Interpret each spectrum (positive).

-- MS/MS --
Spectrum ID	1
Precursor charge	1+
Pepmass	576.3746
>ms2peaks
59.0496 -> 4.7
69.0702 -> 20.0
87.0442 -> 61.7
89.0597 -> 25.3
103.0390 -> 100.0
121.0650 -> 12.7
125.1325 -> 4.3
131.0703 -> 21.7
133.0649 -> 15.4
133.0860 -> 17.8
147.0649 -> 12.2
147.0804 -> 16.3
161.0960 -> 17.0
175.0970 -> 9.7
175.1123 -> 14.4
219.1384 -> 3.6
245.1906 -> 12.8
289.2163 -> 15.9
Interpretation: Likely formula C29H50O10 ([M+NH4]+, ion C29H54NO10+). Retention 310 s.
Peak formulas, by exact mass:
- m/z 59.0496 C3H7O+
- m/z 69.0702 C5H9+
- m/z 87.0442 C4H7O2+
- m/z 89.0597 C4H9O2+
- m/z 103.0390 C4H7O3+
- m/z 121.0650 C8H9O+
- m/z 125.1325 C9H17+
- m/z 131.0703 C6H11O3+
- m/z 133.0649 C9H9O+
- m/z 133.0860 C6H13O3+
- m/z 147.0649 C6H11O4+
- m/z 147.0804 C10H11O+
- m/z 161.0960 C11H13O+
- m/z 175.0970 C8H15O4+
- m/z 175.1123 C12H15O+
- m/z 245.1906 C17H25O+
- m/z 289.2163 C19H29O2+

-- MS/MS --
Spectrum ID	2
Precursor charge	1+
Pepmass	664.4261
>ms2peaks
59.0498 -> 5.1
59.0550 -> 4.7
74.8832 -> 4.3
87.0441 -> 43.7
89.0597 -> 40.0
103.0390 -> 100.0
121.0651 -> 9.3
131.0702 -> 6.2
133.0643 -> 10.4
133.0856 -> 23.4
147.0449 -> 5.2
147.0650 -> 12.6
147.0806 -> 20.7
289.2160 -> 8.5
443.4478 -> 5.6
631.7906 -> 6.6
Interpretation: Likely formula C33H58O12 ([M+NH4]+, ion C33H62NO12+). Retention 315 s.
Peak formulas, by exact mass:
- m/z 59.0498 C3H7O+
- m/z 87.0441 C4H7O2+
- m/z 89.0597 C4H9O2+
- m/z 103.0390 C4H7O3+
- m/z 121.0651 C8H9O+
- m/z 131.0702 C6H11O3+
- m/z 133.0643 C9H9O+
- m/z 133.0856 C6H13O3+
- m/z 147.0449 C9H7O2+
- m/z 147.0650 C6H11O4+
- m/z 147.0806 C10H11O+
- m/z 289.2160 C19H29O2+
- m/z 443.4478 C28H59O3+

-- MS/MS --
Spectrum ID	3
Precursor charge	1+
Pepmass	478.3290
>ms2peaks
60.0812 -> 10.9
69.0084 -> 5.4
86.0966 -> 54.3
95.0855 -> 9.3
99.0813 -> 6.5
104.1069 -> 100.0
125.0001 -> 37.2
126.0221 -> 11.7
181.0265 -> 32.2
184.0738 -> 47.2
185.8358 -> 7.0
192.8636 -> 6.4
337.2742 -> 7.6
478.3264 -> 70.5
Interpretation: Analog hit: LPC O-16:1 | [M+H]+ | delta -2.0157 | -H2. So [M+H]+ of C24H48NO6P. Reads as two fewer hydrogens (one more ring or double bond). The scaffold is a hypothesis. Retention 362 s.
Peak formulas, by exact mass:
- m/z 60.0812 C3H10N+
- m/z 86.0966 C5H12N+
- m/z 95.0855 C7H11+
- m/z 104.1069 C5H14NO+
- m/z 125.0001 C2H6O4P+
- m/z 181.0265 C5H10O5P+
- m/z 184.0738 C5H15NO4P+
- m/z 337.2742 C21H37O3+
- m/z 478.3264 precursor

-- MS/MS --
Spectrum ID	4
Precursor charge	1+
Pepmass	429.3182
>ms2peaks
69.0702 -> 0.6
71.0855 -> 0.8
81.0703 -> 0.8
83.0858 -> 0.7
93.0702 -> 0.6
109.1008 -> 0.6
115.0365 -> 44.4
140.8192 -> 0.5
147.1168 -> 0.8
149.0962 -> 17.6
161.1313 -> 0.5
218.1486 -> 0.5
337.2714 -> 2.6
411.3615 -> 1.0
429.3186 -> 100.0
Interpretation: Likely formula C22H46O6 ([M+Na]+, ion C22H46NaO6+). Retention 411 s.
Peak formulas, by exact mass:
- m/z 115.0365 C3H8NaO3+
- m/z 149.0962 C10H13O+
- m/z 337.2714 C19H38NaO3+
- m/z 429.3186 precursor

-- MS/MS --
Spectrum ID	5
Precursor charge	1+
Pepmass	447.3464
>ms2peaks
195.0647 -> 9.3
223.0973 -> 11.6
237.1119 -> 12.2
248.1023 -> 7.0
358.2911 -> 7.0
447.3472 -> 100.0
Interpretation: The ion is C28H47O4+. Retention 472 s.
Peak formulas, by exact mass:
- m/z 195.0647 C10H11O4+
- m/z 223.0973 C12H15O4+
- m/z 237.1119 C13H17O4+
- m/z 447.3472 precursor
Structure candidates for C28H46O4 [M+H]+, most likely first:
- CC(C)CCCC(C)CCCC(C)CCCC(C)CCc1cc(O)c(O)c2c1OC(=O)C2 (in silico) 0.07
- 1-O-butyl 4-O-hexadecyl benzene-1,4-dicarboxylate, CCCCCCCCCCCCCCCCOC(=O)c1ccc(C(=O)OCCCC)cc1 0.04
- none of these 0.89

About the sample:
Source: Mus musculus
MS platform: Q Exactive
Extract: methanol-water (1:1)
Latitude and longitude as deposited: 42.06 N, 87.67 W
Time: surgery
Treatment: MV
Sleep: sleep deprivation
Method: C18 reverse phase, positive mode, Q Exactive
Material: stool
Strain: C57BL/6N
Project: ONR Primary - Stool
Accession: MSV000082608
